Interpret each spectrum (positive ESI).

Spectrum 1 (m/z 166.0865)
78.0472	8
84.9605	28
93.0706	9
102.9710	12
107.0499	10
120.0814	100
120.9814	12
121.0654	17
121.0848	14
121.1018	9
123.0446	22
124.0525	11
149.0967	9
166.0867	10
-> Ion C9H12NO2+, likely [M+H]+ of C9H11NO2; structure open. RT 8.9 min.
Assigned peaks: 93.0706 C7H9+ loss of C2H3NO2; 107.0499 C7H7O+ loss of C2H5NO; 120.0814 C8H10N+ loss of CH2O2; 121.0654 C8H9O+ loss of CH3NO; 123.0446 C7H7O2+ loss of C2H5N; 124.0525 C7H8O2+•; 166.0867 precursor

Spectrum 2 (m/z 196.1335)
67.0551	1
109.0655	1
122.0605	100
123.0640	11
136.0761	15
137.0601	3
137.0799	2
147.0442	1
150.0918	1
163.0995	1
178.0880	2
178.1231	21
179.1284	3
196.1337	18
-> Ion formula C11H18NO2+; adduct and structure open. RT 8.9 min.
Assigned peaks: 122.0605 C7H8NO+ loss of C4H10O; 136.0761 C8H10NO+ loss of C3H8O; 178.1231 C11H16NO+ loss of H2O; 196.1337 precursor

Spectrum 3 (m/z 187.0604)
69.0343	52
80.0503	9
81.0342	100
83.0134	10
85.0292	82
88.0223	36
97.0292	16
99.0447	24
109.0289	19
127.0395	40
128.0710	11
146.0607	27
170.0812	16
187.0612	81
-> Ion formula C8H11O5+; adduct and structure open. RT 9.0 min.
Ranked candidates: CC(=O)OC1C2OCC(O2)C(O)C1O as [M+H-H2O]+, p=0.15; CC(=O)OC1C(O)C2COC(O2)C1O as [M+H-H2O]+, p=0.12; CC(=O)OC1C2OCC(O2)C2OC21 as [M+H]+, p=0.03; other, p=0.70
Assigned peaks: 69.0343 C4H5O+; 81.0342 C5H5O+; 83.0134 C4H3O2+; 85.0292 C4H5O2+; 97.0292 C5H5O2+ loss of C3H6O3; 99.0447 C5H7O2+ loss of C3H4O3; 109.0289 C6H5O2+ loss of C2H6O3; 127.0395 C6H7O3+ loss of C2H4O2; 187.0612 precursor

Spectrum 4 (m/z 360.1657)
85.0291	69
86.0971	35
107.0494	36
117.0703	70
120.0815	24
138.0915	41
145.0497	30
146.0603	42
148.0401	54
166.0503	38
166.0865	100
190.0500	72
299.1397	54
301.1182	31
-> Ion formula C16H26NO8+; adduct and structure open. RT 9.0 min.
Assigned peaks: 85.0291 C4H5O2+; 107.0494 C7H7O+; 117.0703 C9H9+; 145.0497 C6H9O4+; 166.0503 C8H8NO3+; 166.0865 C9H12NO2+; 190.0500 C10H8NO3+; 301.1182 C13H19NO7+•

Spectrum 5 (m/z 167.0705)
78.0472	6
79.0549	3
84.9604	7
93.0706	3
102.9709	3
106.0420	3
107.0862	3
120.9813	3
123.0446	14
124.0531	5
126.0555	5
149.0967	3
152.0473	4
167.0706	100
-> Ion formula C9H11O3+; adduct and structure open. RT 8.9 min.
Assigned peaks: 78.0472 C6H6+•; 79.0549 C6H7+ loss of C3H4O3; 93.0706 C7H9+ loss of C2H2O3; 106.0420 C7H6O+•; 123.0446 C7H7O2+ loss of C2H4O; 124.0531 C7H8O2+•; 152.0473 C8H8O3+•; 167.0706 precursor

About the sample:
Species: Cyrtopodium glutiniferum
Instrument: Q Exactive Plus
Preparation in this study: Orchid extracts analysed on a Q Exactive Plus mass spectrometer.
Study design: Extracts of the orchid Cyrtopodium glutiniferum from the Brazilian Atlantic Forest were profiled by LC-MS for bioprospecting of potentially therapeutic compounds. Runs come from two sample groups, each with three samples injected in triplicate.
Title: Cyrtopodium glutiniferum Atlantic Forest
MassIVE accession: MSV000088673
